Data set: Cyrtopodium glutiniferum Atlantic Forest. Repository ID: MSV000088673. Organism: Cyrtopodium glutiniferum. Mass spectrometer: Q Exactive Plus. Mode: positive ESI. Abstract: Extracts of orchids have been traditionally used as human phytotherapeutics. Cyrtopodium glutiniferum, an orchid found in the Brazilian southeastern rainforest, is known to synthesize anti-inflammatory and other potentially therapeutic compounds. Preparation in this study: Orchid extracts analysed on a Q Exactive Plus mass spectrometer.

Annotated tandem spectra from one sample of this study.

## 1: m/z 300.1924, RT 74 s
strong (>30%): 187.1083 [C8H15N2O3+] 70.0660 [C4H8N+] 121.0654 300.1918 [precursor]
medium (5-30%): 86.0972 [C5H12N+] 282.1349 188.1120 211.1448 [C11H19N2O2+ loss of C3H7NO2] 283.1338 71.0694 122.0686
weak (<5%): 107.0498 84.0815 [C5H10N+] 150.0919 240.1248 183.1501 [C10H19N2O+] 108.0816 69.0708 96.0814 98.0606 [C5H8NO+] 282.1646 93.0707 72.0817 [C4H10N+] 174.0920 87.1004 283.1695 147.0813 218.0814 222.1139 138.0916 205.1057 85.0291 247.1079 204.1025 230.0810 264.1230
Result: Level 3: related to the [M+H]+ ion of diprotin A, CCC(C)C(N)C(=O)N1CCCC1C(=O)NC(C(=O)O)C(C)CC, with -C3H6 (-42.0470 Da). That gives C14H25N3O4 ([M+H]+). The formula is firmer than the structure.

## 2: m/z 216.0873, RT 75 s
strong (>30%): 70.0660 [C4H8N+] 86.0608 [C4H8NO+] 152.0712 [C8H10NO2+ loss of CH2O2 + H2O] 180.0661 [C9H10NO3+ loss of 2 H2O] 81.0343 [C5H5O+] 198.0777 [C9H12NO4+ loss of H2O] 130.0504 [C5H8NO3+ loss of C4H6O2] 72.0817 [C4H10N+] 111.0446 [C6H7O2+] 170.0820 [C8H12NO3+ loss of CH2O2] 116.0713 [C5H10NO2+] 97.0655 [C6H9O+] 69.0344 [C4H5O+]
medium (5-30%): 198.1134 125.0604 [C7H9O2+ loss of C2H5NO3] 143.0707 [C7H11O3+ loss of C2H3NO2] 83.0499 [C5H7O+] 97.0292 [C5H5O2+] 84.0451 [C4H6NO+] 124.0764 [C7H10NO+ loss of C2H4O4] 216.0846 85.0291 [C4H5O2+] 112.0764 [C6H10NO+] 154.1230 171.1501 173.0814 [C8H13O4+ loss of HNCO] 155.0709 [C8H11O3+ loss of CH3NO2] 129.0549 [C6H9O3+ loss of C3H5NO2] 87.0448 [C4H7O2+] 124.0400 [C6H6NO2+ loss of C3H8O3] 84.0816 [C5H10N+] 67.0551 [C5H7+] 71.0500 [C4H7O+] 110.0608 [C6H8NO+] 101.0604 [C5H9O2+] 145.0745
Result: Ion C9H14NO5+, likely [M+H]+ of C9H13NO5; structure open. (p = 0.82)

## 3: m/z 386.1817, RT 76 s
strong (>30%): 224.1287 [C12H18NO3+] 178.1232 [C11H16NO+] 160.1125 [C11H14N+] 386.1821 [precursor]
medium (5-30%): 225.1323 85.0292 [C4H5O2+] 206.1182 [C12H16NO2+] 120.0814 [C8H10N+] 179.1268 105.0704 [C8H9+] 161.1160 72.0816 [C4H10N+]
weak (<5%): 97.0292 [C5H5O2+] 69.0343 [C4H5O+] 107.0497 154.0869 127.0395 220.0972 61.0291 131.0493 109.0288 118.0656 103.0548 91.0548 81.0340 172.0969 58.0659 145.0496 369.2137 99.0446
Result: Ion C18H28NO8+, likely [M+H]+ of C18H27NO8; structure open. Class: Carboxylic acids and derivatives. (p = 1.00).
Candidates for C18H27NO8 [M+H]+, with the chance of each: 0.21 CC(CNC(Cc1ccccc1)C(=O)O)OC1OC(CO)C(O)C(O)C1O (in silico); 0.79 other

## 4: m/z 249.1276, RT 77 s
strong (>30%): 72.0816 [C4H10N+] 232.1550
medium (5-30%): 150.0588 [C5H12NO2S+ loss of C5H9NO] 249.1262 [precursor] 100.1128 [C6H14N+] 113.0716 [C5H9N2O+] 176.0923 137.0601 [C8H9O2+] 214.1445
weak (<5%): 73.0849 104.0536 [C4H10NS+] 55.0552 [C4H7+] 133.0324 152.0710 56.0504 151.0621 97.0291 158.0820 69.0344 88.1127 74.0608 130.1229 203.1217 189.0665 85.0292 155.1184 127.0395 95.0610
Result: Ion C10H21N2O3S+, likely [M+H]+ of C10H20N2O3S; structure open. Class: Carboxylic acids and derivatives. (p = 0.98).
Candidates for C10H20N2O3S [M+H]+, with the chance of each: 0.19 CSCCC(NC(=O)C(N)C(C)C)C(=O)O; 0.81 other

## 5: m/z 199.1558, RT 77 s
strong (>30%): 70.0659 [C4H8N+] 112.0875 [C5H10N3+ loss of C4H9NO]
medium (5-30%): 154.0866 74.0973 [C4H12N+] 199.1560 [precursor] 71.0693
weak (<5%): 126.0919 [C7H12NO+ loss of C2H7N3] 140.1073 [C8H14NO+ loss of CH5N3] 182.0819 121.0654 113.0910 100.0763 163.0870 140.0708 181.0972 84.0452 88.0764 80.0503 136.0759 135.0920 164.0706 121.0764 86.0608
Result: Ion formula C9H19N4O+; adduct and structure open. (p = 1.00)

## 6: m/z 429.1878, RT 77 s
strong (>30%): 121.0654 [C8H9O+] 429.1873 [precursor] 393.1667 [C19H25N2O7+ loss of 2 H2O] 130.0504 [C5H8NO3+]
medium (5-30%): 250.1082 [C13H16NO4+] 208.0610 [C10H10NO4+] 411.1774 [C19H27N2O8+ loss of H2O] 97.0292 [C5H5O2+] 162.0554 [C9H8NO2+] 345.1456 [C18H21N2O5+ loss of CH8O4] 86.0608 [C4H8NO+] 394.1700 81.0343 [C5H5O+] 138.0918 [C8H12NO+] 206.1180 [C12H16NO2+] 84.0452 [C4H6NO+] 70.0660 [C4H8N+] 238.0718 [C11H12NO5+] 107.0497 [C7H7O+] 122.0686 86.0972 [C5H12N+] 84.0816 [C5H10N+] 194.0820 [C10H12NO3+] 412.1809 120.0814 [C8H10N+] 111.0447 [C6H7O2+] 72.0816 [C4H10N+] 256.0818 251.1118 164.0713 [C9H10NO2+] 166.0865 [C9H12NO2+]
weak (<5%): 114.0560 [C5H8NO2+] 346.1479 148.0759 [C9H10NO+] 142.0502 [C6H8NO3+] 85.0290 [C4H5O2+]
Result: Ion C19H29N2O9+, likely [M+H]+ of C19H28N2O9; structure open. (p = 0.97)

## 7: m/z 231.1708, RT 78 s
strong (>30%): 84.0816 [C5H10N+] 129.1028 [C6H13N2O+] 231.1710 [precursor] 130.0869 [C6H12NO2+]
medium (5-30%): 147.1133 [C6H15N2O2+ loss of C5H8O] 126.0919 [C7H12NO+] 214.1445 [C11H20NO3+ loss of NH3] 57.0708 [C4H9+] 85.0655 [C5H9O+] 176.0924 86.0608 [C4H8NO+] 69.0343 [C4H5O+] 112.0763 [C6H10NO+] 97.0292 [C5H5O2+] 86.0972 [C5H12N+] 214.1080 116.0714 [C5H10NO2+] 81.0343 [C5H5O+] 172.0981 [C8H14NO3+ loss of C3H9N] 107.0498 [C7H7O+] 121.0655 [C8H9O+] 126.0558 [C6H8NO2+] 168.1391 [C10H18NO+ loss of CH5NO2] 154.0869 [C8H12NO2+ loss of C3H11NO] 70.0660 [C4H8N+] 85.0292 [C4H5O2+] 85.0850 98.0608 [C5H8NO+] 127.0394 [C6H7O3+]
weak (<5%): 214.0876 110.0609 [C6H8NO+] 186.0231 100.0765 [C5H10NO+] 88.1129 [C5H14N+] 87.0449 [C4H7O2+] 213.1598
Result: Ion C11H23N2O3+, likely [M+H]+ of C11H22N2O3; structure open. Class: Carboxylic acids and derivatives. (p = 0.92).
Candidates for C11H22N2O3 [M+H]+, with the chance of each: 0.12 6-amino-2-(3-methylbutanoylamino)hexanoic acid, CC(C)CC(=O)NC(CCCCN)C(=O)O; 0.12 Lys-C5:0, CCCCC(=O)NC(CCCCN)C(=O)O (in silico); 0.03 2-amino-6-(pentanoylamino)hexanoic acid, CCCCC(=O)NCCCCC(N)C(=O)O (in silico); 0.73 other

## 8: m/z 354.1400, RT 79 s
strong (>30%): 127.0395 [C6H7O3+] 85.0292 [C4H5O2+] 105.0189 [C3H5O4+] 97.0292 [C5H5O2+] 145.0500 [C6H9O4+] 231.0506 87.0084 [C3H3O3+] 109.0290 [C6H5O2+]
medium (5-30%): 69.0343 [C4H5O+] 159.0292 [C6H7O5+] 81.0342 [C5H5O+] 99.0447 [C5H7O2+] 249.0614 [C9H13O8+] 301.0920 103.0760 [C5H11O2+] 73.0292 [C3H5O2+] 128.0428 213.0405 120.0812 107.0499 [C7H7O+] 71.0499 [C4H7O+] 70.0660 232.0544 192.0881 [C7H14NO5+] 86.0325 87.0447 [C4H7O2+] 155.0705 [C8H11O3+] 61.0292 [C2H5O2+] 55.0187 [C3H3O+] 221.1290 98.0323
weak (<5%): 146.0535 57.0343 [C3H5O+] 197.0812 [C10H13O4+] 84.0814 222.1126
Result: Ion C13H24NO10+, likely [M+NH4]+ of C13H20O10; structure open. (p = 0.97)

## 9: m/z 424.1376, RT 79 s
strong (>30%): 70.0659 [C4H8N+] 424.1379 [precursor] 84.0815 [C5H10N+] 117.0373 107.0496 [C7H7O+] 88.1127 [C5H14N+] 121.0652 [C8H9O+] 101.0239 [C4H5O3+] 138.0915 [C8H12NO+] 110.0718 97.0288 [C5H5O2+]
medium (5-30%): 127.0396 [C6H7O3+] 72.0817 [C4H10N+] 245.0665 [C10H13O7+] 85.0289 [C4H5O2+] 136.0763 [C8H10NO+] 137.0601 [C8H9O2+] 86.0971 [C5H12N+] 129.1028 353.1773 119.0343 [C4H7O4+] 156.0779 69.0342 [C4H5O+] 109.0287 [C6H5O2+] 112.0877 279.1329 85.0650 [C5H9O+] 127.1229 86.0607 [C4H8NO+]
Result: Ion C18H27KNO8+, likely [M+K]+ of C18H27NO8; structure open. This ion alone may not settle the call. (p = 0.90)

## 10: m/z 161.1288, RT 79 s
strong (>30%): 72.0452 [C3H6NO+ loss of C4H11NO] 134.0969
medium (5-30%): 72.0816 [C4H10N+ loss of C3H7NO2] 144.0660 161.1286 [precursor] 98.0607 [C5H8NO+ loss of C2H9NO] 143.1184 [C7H15N2O+ loss of H2O] 116.0712 [C5H10NO2+ loss of C2H7N] 60.0453 [C2H6NO+]
weak (<5%): 85.0292 [C4H5O2+ loss of C3H12N2] 86.0245 [C3H4NO2+ loss of C4H13N] 135.1001 73.0485 101.0716 [C4H9N2O+ loss of C3H8O] 126.0554 97.0291 84.0452 58.0296 73.0849 102.0557 84.9604 84.0815 74.0609 69.0345 115.0392 80.0503
Result: Ion formula C7H17N2O2+; adduct and structure open. Class: Organic carbonic acids and derivatives. (p = 1.00)

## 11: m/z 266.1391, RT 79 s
strong (>30%): 137.0602 [C8H9O2+] 130.0868 [C6H12NO2+] 160.0973 [C7H14NO3+] 107.0498 [C7H7O+] 248.1135
medium (5-30%): 84.0815 [C5H10N+] 114.0919 [C6H12NO+] 96.0815 [C6H10N+] 98.0608 [C5H8NO+] 138.0637 266.1401 [precursor] 249.1177 87.0448 [C4H7O2+] 230.1029 142.0867 [C7H12NO2+] 116.0711 [C5H10NO2+]
weak (<5%): 161.1011 131.0902 86.0608 [C4H8NO+] 108.0528 182.0817 121.0654 97.0291 69.0343 122.0366 128.0714 85.0291 104.1077 70.0659 212.0920 104.0711 69.0707 194.0818 144.1022 87.0809
Result: Ion formula C14H20NO4+; adduct and structure open. (p = 1.00)

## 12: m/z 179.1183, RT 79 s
strong (>30%): 134.0969 [C9H12N+ loss of CH3NO] 161.1078 [C10H13N2+ loss of H2O]
medium (5-30%): 179.1184 [precursor] 135.1005 162.0916 [C10H12NO+ loss of NH3] 85.0292 162.1115 121.0654 [C8H9O+ loss of C2H6N2]
weak (<5%): 127.0396 136.0763 152.0708 134.0610 97.0290 69.0344 162.0766 145.0497 162.0554 70.0660 117.0706 119.0736 144.0810 132.0814 110.0605 80.0502 91.0549 118.0658 145.0652 147.0442 84.0452 163.0602 163.0756
Result: Ion formula C10H15N2O+; adduct and structure open. (p = 1.00)

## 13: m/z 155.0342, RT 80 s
strong (>30%): 155.0343 [precursor] 109.0290 [C6H5O2+ loss of CH2O2]
medium (5-30%): 114.0555 138.0918 96.0451 110.0323
weak (<5%): 110.0607 110.0720 53.0395 [C4H5+] 70.0660 84.0452 137.0238 [C7H5O3+ loss of H2O] 111.0446 [C6H7O2+ loss of CO2] 137.0713 138.0556 83.0499 95.0500 110.0969 55.0552 82.0658 67.0550 128.0709 123.0446 81.0341 68.0504 114.0920 112.0763 112.0877 86.0608 109.0658 99.0923 128.1074 113.9641 81.0706 97.0654 137.1075
Result: Ion C7H7O4+, likely [M+H]+ of C7H6O4; structure open. (p = 0.95)

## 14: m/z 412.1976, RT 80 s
strong (>30%): 84.0815 [C5H10N+] 412.1979 [precursor]
medium (5-30%): 144.1024 [C7H14NO2+] 288.1450 [C13H22NO6+] 85.0848
weak (<5%): 107.0497 [C7H7O+] 270.1344 124.0761 289.1483 85.0291 109.0291 126.0918 145.1059 394.1882 142.0867 127.0396
Result: Best ion formula, uncertain: C20H30NO8+. (p = 0.85)

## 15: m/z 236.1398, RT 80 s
strong (>30%): 70.0660 [C4H8N+] 107.0498 [C7H7O+]
medium (5-30%): 130.0868 [C6H12NO2+] 218.0817 72.0816 [C4H10N+] 172.0763 [C11H10NO+ loss of CH8N2O] 71.0693 190.0871 [C11H12NO2+ loss of CH6N2] 108.0449 [C6H6NO+] 84.0815 [C5H10N+] 219.1145 [C12H15N2O2+ loss of NH3]
weak (<5%): 191.0815 108.0531 160.0763 144.0812 81.0343 130.0977 124.0402 163.0872 166.0616 86.0971 200.0711 178.0873 190.1219 164.0707 218.1016 218.1405 123.0560 219.0839 191.1173 146.0598 130.1233 80.0503 148.0761 87.0449 85.0293
Result: Ion formula C12H18N3O2+; adduct and structure open. (p = 0.99)

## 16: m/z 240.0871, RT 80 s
strong (>30%): 80.0503 [C5H6N+] 137.0602 [C8H9O2+] 107.0497 [C7H7O+] 176.0711 [C10H10NO2+ loss of CH2O2 + H2O] 240.0865 [precursor] 97.0292 [C5H5O2+] 96.0451 [C5H6NO+] 93.0374 140.0469 [C7H8O3+•] 148.0761 [C9H10NO+ loss of C2H4O4] 81.0342 [C5H5O+] 204.0661 [C11H10NO3+ loss of 2 H2O] 84.0815 [C5H10N+] 70.0660 [C4H8N+] 164.0707 [C9H10NO2+ loss of C2H4O3] 222.1113 181.0498 [C9H9O4+ loss of C2H5NO] 134.0605 [C8H8NO+] 87.0449 [C4H7O2+]
medium (5-30%): 109.0290 [C6H5O2+] 194.0812 123.0445 [C7H7O2+] 166.0874 [C9H12NO2+ loss of C2H2O3] 150.0553 [C8H8NO2+ loss of C3H6O3] 224.0563 [C10H10NO5+ loss of CH4] 110.0605 [C6H8NO+] 127.0395 [C6H7O3+] 134.0275 180.1020 222.0776 [C11H12NO4+ loss of H2O] 85.0291 [C4H5O2+] 223.1442 68.0503 [C4H6N+] 58.0661 [C3H8N+] 206.0452 [C10H8NO4+ loss of CH6O] 223.1118
Result: Ion formula C11H14NO5+; adduct and structure open. (p = 1.00)

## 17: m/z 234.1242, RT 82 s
strong (>30%): 234.1245 [precursor]
medium (5-30%): 150.0554 [C8H8NO2+ loss of C4H8N2] 70.0660 [C4H8N+] 97.0766 [C5H9N2+] 176.0711 [C10H10NO2+ loss of C2H6N2] 217.0981 [C12H13N2O2+ loss of NH3] 85.0767 [C4H9N2+] 201.0553
weak (<5%): 173.0600 [C11H9O2+ loss of CH7N3] 132.0813 [C9H10N+] 83.0612 [C4H7N2+] 107.0497 [C7H7O+] 216.1599 189.1031 [C11H13N2O+ loss of CH3NO] 59.0613 [C2H7N2+] 71.0614 [C3H7N2+] 145.0652 [C10H9O+ loss of C2H7N3O] 74.0608 [C3H8NO+] 98.0849 56.0503 [C3H6N+] 216.0869 129.1028 [C6H13N2O+] 188.0921 81.0342 [C5H5O+] 147.0810 [C10H11O+ loss of C2H5N3O] 216.1145 [C12H14N3O+ loss of H2O] 148.0400 [C8H6NO2+ loss of C4H10N2] 218.0817 159.0446 [C10H7O2+ loss of C2H9N3] 151.0589 84.0689 117.0577 175.0881 [C10H11N2O+ loss of C2H5NO] 72.0816 [C4H10N+] 130.0658 [C9H8N+] 97.0291 [C5H5O2+]
Result: Best ion formula, uncertain: C12H16N3O2+. (p = 0.79)

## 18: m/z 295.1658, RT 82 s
strong (>30%): 72.0816 [C4H10N+] 107.0498 [C7H7O+] 189.1239 [C8H17N2O3+]
medium (5-30%): 295.1653 [precursor] 190.1273 108.0532 137.0601 [C8H9O2+]
weak (<5%): 73.0849 259.0919 211.0716 55.0551 183.1130 184.0198 88.0764 70.0660 84.0815 81.0343 160.0973 166.0866 277.1500 130.0871 85.0291 97.0291
Result: Ion C15H23N2O4+, likely [M+H]+ of C15H22N2O4; structure open. Class: Carboxylic acids and derivatives. (p = 0.97)
